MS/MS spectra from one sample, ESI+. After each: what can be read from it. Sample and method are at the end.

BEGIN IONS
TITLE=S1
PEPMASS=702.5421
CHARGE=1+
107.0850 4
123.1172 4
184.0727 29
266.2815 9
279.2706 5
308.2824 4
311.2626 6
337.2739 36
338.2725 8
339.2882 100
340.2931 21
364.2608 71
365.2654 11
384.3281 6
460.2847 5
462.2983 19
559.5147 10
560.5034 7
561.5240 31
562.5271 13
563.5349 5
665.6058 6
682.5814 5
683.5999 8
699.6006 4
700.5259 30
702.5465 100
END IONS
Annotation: Composition C39H77NO7P+; not identified further. Likely class: Glycerophospholipids. Estimated probability 0.99. RT 11.5 min.

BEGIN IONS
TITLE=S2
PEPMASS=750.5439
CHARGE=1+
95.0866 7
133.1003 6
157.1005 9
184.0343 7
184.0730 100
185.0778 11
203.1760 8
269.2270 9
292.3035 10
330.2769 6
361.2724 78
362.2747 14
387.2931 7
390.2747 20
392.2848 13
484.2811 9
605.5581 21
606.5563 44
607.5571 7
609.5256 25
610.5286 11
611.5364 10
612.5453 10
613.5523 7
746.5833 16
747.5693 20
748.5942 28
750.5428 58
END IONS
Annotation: Composition C41H78NNaO7P+; not identified further. Likely class: Glycerophospholipids. Another ion of the same compound would help confirm this. Estimated probability 0.95. RT 11.5 min.

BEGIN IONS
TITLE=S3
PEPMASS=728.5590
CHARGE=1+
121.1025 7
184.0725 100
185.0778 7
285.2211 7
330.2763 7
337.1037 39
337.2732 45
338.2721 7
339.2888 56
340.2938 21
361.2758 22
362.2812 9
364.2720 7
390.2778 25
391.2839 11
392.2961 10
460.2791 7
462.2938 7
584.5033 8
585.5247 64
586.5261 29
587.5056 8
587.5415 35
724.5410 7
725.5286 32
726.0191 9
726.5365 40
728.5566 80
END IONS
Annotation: Composition C41H79NO7P+; not identified further. Likely class: Glycerophospholipids. Estimated probability 0.99. RT 11.5 min.

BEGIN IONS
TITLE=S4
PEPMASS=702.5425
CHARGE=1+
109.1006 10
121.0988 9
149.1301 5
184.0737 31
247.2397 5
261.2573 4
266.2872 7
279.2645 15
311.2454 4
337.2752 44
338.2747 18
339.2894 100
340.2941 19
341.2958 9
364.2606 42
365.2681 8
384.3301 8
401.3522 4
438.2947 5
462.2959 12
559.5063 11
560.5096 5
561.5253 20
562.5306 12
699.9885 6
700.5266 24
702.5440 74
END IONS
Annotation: Composition C39H77NO7P+; not identified further. Likely class: Glycerophospholipids. Estimated probability 0.99. RT 11.5 min.

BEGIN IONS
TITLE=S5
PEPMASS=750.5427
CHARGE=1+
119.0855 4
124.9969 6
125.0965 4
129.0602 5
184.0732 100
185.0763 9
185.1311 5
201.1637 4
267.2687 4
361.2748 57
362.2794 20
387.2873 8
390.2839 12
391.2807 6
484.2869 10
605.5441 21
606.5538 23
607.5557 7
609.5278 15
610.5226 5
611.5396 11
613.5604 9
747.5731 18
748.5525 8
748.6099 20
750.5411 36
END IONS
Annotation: Composition C43H77NO7P+; not identified further. Likely class: Glycerophospholipids. Estimated probability 0.98. RT 11.5 min.

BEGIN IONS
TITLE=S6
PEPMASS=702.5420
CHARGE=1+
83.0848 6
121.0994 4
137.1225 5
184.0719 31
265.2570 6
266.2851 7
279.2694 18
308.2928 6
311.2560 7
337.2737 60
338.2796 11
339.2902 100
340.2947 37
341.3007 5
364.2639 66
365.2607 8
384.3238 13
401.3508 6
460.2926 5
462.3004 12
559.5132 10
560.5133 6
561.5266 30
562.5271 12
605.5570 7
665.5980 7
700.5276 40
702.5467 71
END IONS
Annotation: Composition C39H77NO7P+; not identified further. Likely class: Glycerophospholipids. Estimated probability 0.98. RT 11.5 min.

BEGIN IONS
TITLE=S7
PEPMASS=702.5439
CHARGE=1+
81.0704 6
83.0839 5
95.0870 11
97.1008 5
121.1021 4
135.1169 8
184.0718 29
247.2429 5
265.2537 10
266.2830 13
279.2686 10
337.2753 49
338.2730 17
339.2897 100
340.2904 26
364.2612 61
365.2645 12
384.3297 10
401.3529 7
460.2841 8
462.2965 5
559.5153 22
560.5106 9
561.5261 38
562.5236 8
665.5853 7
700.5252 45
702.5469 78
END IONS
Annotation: Composition C39H77NO7P+; not identified further. Likely class: Glycerophospholipids. Estimated probability 0.97. RT 11.5 min.

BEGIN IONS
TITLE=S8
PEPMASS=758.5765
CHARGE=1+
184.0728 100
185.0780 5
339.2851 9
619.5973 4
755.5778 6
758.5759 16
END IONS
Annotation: [M+H]+ of PC 34:2, C42H80NO8P. Estimated probability 0.91. RT 11.5 min.

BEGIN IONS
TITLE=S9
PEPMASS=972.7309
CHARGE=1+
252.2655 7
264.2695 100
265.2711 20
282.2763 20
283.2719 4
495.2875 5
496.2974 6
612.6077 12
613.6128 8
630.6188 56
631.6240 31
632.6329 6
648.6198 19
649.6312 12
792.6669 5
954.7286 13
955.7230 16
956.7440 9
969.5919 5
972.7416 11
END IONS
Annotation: Ion C54H102NO13+, likely [M+H]+ of C54H101NO13; structure open. Likely class: Sphingolipids. Estimated probability 0.94. RT 11.5 min.

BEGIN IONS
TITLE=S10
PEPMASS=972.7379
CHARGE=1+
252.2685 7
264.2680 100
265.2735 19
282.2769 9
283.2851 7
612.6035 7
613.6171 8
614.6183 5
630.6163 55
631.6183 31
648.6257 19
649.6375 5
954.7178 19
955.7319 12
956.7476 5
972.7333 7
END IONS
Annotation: Ion C54H102NO13+, likely [M+H]+ of C54H101NO13; structure open. Likely class: Sphingolipids. Estimated probability 0.96. RT 11.6 min.

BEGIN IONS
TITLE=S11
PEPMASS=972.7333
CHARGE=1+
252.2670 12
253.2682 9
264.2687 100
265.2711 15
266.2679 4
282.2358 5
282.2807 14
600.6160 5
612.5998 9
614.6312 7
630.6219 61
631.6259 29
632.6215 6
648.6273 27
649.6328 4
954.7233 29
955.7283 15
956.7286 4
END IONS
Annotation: Ion C54H102NO13+, likely [M+H]+ of C54H101NO13; structure open. Likely class: Sphingolipids. Estimated probability 0.94. RT 11.6 min.

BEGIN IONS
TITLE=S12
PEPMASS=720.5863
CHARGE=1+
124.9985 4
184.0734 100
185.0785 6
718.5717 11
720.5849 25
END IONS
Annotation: Level 3: PC O-32:0 | C40H82NO7P | [M+H]+. RT 11.6 min.

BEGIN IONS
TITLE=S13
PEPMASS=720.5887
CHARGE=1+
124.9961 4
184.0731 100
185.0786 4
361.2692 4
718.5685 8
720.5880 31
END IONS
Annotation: Lipid: PC O-32:0 (C40H82NO7P, [M+H]+). RT 11.6 min.

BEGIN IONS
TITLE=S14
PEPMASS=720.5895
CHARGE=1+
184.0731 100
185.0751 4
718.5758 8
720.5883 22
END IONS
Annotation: ether phosphatidylcholine; PC O-32:0; C40H82NO7P; [M+H]+. RT 11.6 min.

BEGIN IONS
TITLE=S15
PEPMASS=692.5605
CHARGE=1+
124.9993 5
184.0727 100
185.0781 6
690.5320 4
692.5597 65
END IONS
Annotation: Lipid: PC O-30:0 (C38H78NO7P, [M+H]+). Sum composition; the individual chains are not resolved. RT 11.6 min.

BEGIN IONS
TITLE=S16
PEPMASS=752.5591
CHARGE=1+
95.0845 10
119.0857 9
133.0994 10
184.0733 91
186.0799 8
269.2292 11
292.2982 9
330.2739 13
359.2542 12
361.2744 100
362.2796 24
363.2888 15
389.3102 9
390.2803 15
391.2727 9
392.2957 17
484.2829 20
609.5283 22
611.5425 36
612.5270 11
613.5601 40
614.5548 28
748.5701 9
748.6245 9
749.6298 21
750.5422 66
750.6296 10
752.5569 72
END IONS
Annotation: Composition C43H79NO7P+; not identified further. Likely class: Glycerophospholipids. Estimated probability 0.99. RT 11.6 min.

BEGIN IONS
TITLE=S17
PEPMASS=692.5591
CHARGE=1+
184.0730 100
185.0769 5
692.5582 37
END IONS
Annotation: ether phosphatidylcholine; PC O-30:0; C38H78NO7P; [M+H]+. RT 11.6 min.

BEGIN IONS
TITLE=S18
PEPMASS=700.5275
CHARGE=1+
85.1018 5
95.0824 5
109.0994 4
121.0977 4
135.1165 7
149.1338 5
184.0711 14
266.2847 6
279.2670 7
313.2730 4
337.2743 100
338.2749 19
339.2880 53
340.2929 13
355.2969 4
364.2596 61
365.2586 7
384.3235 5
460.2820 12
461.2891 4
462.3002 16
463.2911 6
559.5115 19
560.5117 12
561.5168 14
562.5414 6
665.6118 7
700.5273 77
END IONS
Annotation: Composition C39H75NO7P+; not identified further. Likely class: Glycerophospholipids. Estimated probability 1.00. RT 11.6 min.

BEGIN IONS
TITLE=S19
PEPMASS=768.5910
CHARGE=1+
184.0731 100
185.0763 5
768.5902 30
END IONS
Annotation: ether phosphatidylcholine; PC O-36:4; C44H82NO7P; [M+H]+. RT 11.6 min.

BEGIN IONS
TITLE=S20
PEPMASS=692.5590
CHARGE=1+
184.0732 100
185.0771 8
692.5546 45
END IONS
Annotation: [M+H]+ of PC O-30:0, C38H78NO7P (rule-based lipid annotation). RT 11.6 min.

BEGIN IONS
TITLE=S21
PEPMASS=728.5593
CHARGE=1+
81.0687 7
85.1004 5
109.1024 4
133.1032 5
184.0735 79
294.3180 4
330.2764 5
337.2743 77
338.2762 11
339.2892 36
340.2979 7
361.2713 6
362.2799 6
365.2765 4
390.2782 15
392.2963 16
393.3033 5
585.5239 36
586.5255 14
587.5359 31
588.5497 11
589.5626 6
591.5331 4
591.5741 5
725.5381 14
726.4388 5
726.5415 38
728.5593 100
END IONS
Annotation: Composition C41H79NO7P+; not identified further. Likely class: Glycerophospholipids. Estimated probability 0.99. RT 11.7 min.

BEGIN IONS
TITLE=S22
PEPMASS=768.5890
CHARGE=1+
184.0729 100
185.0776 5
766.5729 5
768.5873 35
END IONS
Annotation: ether phosphatidylcholine; PC O-36:4; C44H82NO7P; [M+H]+. Sum composition; the individual chains are not resolved. RT 11.7 min.

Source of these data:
Source: Homo sapiens
Mass spectrometer: maXis
This injection: blank or medium control
Clinical group: cystic fibrosis
Extract: ethyl acetate and methanol
Material: sputum
Method: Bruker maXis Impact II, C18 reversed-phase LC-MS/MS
Title: Longitudinal CF Sputum Samples
Accession: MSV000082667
